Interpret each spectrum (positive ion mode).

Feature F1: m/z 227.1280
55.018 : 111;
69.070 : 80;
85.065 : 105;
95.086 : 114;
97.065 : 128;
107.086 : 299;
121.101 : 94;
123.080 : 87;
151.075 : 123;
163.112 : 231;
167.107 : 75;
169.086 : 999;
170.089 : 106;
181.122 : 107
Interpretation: The ion is C12H19O4+. Elutes at 172 s.
Annotated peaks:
  m/z 55.018 C3H3O+ (loss of C9H16O3)
  m/z 69.070 C5H9+ (loss of C7H10O4)
  m/z 85.065 C5H9O+ (loss of C7H10O3)
  m/z 95.086 C7H11+ (loss of C5H8O4)
  m/z 97.065 C6H9O+ (loss of C6H10O3)
  m/z 107.086 C8H11+ (loss of C4H8O4)
  m/z 121.101 C9H13+ (loss of C3H6O4)
  m/z 123.080 C8H11O+ (loss of C4H8O3)
  m/z 151.075 C9H11O2+ (loss of C3H8O2)
  m/z 163.112 C11H15O+ (loss of CH2O2 + H2O)
  m/z 167.107 C10H15O2+ (loss of C2H4O2)
  m/z 169.086 C9H13O3+ (loss of C3H6O)
  m/z 181.122 C11H17O2+ (loss of CH2O2)

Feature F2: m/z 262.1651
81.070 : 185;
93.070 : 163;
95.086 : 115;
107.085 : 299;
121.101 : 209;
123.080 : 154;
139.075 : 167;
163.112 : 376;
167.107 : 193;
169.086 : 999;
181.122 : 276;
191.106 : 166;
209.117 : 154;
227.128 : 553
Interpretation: The ion is C12H24NO5+. Elutes at 173 s.
Annotated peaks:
  m/z 81.070 C6H9+ (loss of C6H15NO5)
  m/z 93.070 C7H9+ (loss of C5H15NO5)
  m/z 95.086 C7H11+ (loss of C5H13NO5)
  m/z 107.085 C8H11+ (loss of C4H13NO5)
  m/z 121.101 C9H13+ (loss of C3H11NO5)
  m/z 123.080 C8H11O+ (loss of C4H13NO4)
  m/z 139.075 C8H11O2+ (loss of C4H13NO3)
  m/z 163.112 C11H15O+ (loss of CH9NO4)
  m/z 167.107 C10H15O2+ (loss of C2H9NO3)
  m/z 169.086 C9H13O3+ (loss of C3H11NO2)
  m/z 181.122 C11H17O2+ (loss of CH7NO3)
  m/z 191.106 C12H15O2+ (loss of H9NO3)
  m/z 209.117 C12H17O3+ (loss of 2 H2O + NH3)
  m/z 227.128 C12H19O4+ (loss of H2O + NH3)

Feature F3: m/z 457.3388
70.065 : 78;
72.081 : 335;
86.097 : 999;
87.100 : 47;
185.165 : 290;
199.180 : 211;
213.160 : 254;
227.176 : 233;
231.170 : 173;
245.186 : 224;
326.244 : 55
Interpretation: Ion C23H45N4O5+, likely [M+H]+ of C23H44N4O5; structure open. Elutes at 175 s.
Annotated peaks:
  m/z 70.065 C4H8N+
  m/z 72.081 C4H10N+
  m/z 86.097 C5H12N+
  m/z 185.165 C10H21N2O+
  m/z 199.180 C11H23N2O+
  m/z 213.160 C11H21N2O2+
  m/z 227.176 C12H23N2O2+
  m/z 231.170 C11H23N2O3+
  m/z 245.186 C12H25N2O3+
  m/z 326.244 C17H32N3O3+ (loss of C6H13NO2)

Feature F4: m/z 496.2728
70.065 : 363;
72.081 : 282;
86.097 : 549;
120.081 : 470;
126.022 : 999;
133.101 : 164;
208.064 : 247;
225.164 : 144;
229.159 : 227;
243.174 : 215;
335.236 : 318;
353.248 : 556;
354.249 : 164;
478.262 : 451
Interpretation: The ion is C26H42NO6S+. Elutes at 176 s.
Annotated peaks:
  m/z 70.065 C4H8N+
  m/z 72.081 C4H10N+
  m/z 86.097 C5H12N+
  m/z 120.081 C8H10N+
  m/z 126.022 C2H8NO3S+
  m/z 133.101 C10H13+
  m/z 208.064 C7H14NO4S+
  m/z 225.164 C17H21+
  m/z 229.159 C16H21O+
  m/z 243.174 C17H23O+
  m/z 335.236 C24H31O+ (loss of C2H11NO5S)
  m/z 353.248 C24H33O2+ (loss of C2H9NO4S)
  m/z 478.262 C26H40NO5S+ (loss of H2O)

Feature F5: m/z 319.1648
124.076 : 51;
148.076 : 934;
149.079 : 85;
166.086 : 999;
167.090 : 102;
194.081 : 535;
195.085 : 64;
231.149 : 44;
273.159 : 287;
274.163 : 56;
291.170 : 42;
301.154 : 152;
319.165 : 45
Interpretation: Ion C17H23N2O4+, likely [M+H]+ of C17H22N2O4; structure open. Elutes at 179 s.
Annotated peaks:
  m/z 124.076 C7H10NO+ (loss of C10H13NO3)
  m/z 148.076 C9H10NO+ (loss of C8H13NO3)
  m/z 166.086 C9H12NO2+ (loss of C8H11NO2)
  m/z 194.081 C10H12NO3+ (loss of C7H11NO)
  m/z 231.149 C14H19N2O+ (loss of C3H4O3)
  m/z 273.159 C16H21N2O2+ (loss of CH2O2)
  m/z 291.170 C16H23N2O3+ (loss of CO)
  m/z 301.154 C17H21N2O3+ (loss of H2O)
  m/z 319.165 precursor

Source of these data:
Species: Mus musculus
Acquired on: Q Exactive
Study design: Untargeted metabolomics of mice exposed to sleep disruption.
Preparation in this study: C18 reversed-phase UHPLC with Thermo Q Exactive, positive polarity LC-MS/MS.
Run details: treatment: sleep disruption (group not specified); strain: C57BL/6N; method: C18 reversed-phase UHPLC, positive mode, Q Exactive
Dataset: ONR MouseStudy
Keywords: Sleep disruption
